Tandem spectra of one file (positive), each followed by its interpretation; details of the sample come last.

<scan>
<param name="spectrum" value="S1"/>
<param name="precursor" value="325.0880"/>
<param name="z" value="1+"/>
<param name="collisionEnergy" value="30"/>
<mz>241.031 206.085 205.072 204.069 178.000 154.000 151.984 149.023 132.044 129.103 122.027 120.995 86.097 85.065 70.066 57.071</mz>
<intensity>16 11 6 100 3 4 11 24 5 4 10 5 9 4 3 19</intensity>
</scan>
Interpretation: Fragment formulas: 241.031 C6H13N2O4S2+, 204.069 C8H14NO3S+, 149.023 C8H5O3+, 57.071 C4H9+. Likely formula C11H20N2O5S2 ([M+H]+, ion C11H21N2O5S2+). Class: Carboxylic acids and derivatives. Retention 6.6 min.
Structure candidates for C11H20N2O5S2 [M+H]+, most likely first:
- CCCCC(=O)NC(CSSCC(N)C(=O)O)C(=O)O (in silico), p=0.22
- not listed, p=0.78

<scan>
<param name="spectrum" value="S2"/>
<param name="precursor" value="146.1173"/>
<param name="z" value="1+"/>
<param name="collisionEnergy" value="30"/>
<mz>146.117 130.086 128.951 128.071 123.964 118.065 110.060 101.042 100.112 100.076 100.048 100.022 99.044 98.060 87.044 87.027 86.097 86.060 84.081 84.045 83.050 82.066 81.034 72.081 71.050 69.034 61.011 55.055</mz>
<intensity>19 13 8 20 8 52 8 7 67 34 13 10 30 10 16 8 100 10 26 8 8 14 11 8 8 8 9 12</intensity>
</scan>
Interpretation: Peaks explained: 100.112 C6H14N+, 100.076 C5H10NO+, 86.097 C5H12N+, 84.081 C5H10N+. Composition C7H16NO2+; not identified further. Retention 6.5 min.

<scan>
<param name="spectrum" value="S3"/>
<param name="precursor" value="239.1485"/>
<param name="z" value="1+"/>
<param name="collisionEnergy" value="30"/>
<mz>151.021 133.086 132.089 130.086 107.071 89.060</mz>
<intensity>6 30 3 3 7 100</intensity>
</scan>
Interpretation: Assigned ions: 133.086 C6H13O3+, 107.071 C4H11O3+, 89.060 C4H9O2+. Composition C10H23O6+; not identified further. Class: Organooxygen compounds. May be an in-source fragment. Retention 6.5 min.

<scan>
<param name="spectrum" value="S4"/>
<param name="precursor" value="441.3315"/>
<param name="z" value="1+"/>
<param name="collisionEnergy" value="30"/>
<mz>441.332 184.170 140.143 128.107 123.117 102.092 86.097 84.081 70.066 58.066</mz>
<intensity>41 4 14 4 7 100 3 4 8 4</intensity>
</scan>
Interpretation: Peaks explained: 140.143 C9H18N+, 102.092 C5H12NO+. Likely formula C24H44N2O5 ([M+H]+, ion C24H45N2O5+). Retention 6.5 min.

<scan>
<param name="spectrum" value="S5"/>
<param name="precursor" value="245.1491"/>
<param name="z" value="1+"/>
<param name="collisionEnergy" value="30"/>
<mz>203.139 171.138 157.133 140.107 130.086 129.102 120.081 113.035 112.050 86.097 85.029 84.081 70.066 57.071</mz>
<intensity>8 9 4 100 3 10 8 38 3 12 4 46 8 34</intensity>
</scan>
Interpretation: Assigned ions: 140.107 C8H14NO+, 129.102 C6H13N2O+, 113.035 C4H5N2O2+, 86.097 C5H12N+, 84.081 C5H10N+, 57.071 C4H9+. Likely formula C11H20N2O4 ([M+H]+, ion C11H21N2O4+). Class: Carboxylic acids and derivatives. Retention 6.6 min.
Structure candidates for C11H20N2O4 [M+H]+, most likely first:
- 2-acetamido-6-(propanoylamino)hexanoic acid, CCC(=O)NCCCCC(NC(C)=O)C(=O)O (in silico), p=0.12
- not listed, p=0.88

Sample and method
Sample origin: Mus musculus
Instrument: Thermo Q Exactive Orbitrap
Study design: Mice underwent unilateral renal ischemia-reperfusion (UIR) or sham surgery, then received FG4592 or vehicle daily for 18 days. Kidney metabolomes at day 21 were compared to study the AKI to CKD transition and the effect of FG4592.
Material: kidney
Time: day 21 after surgery
Method: positive mode
Treatment: unilateral ischemia-reperfusion (UIR)
Strain: C57BL/6
Data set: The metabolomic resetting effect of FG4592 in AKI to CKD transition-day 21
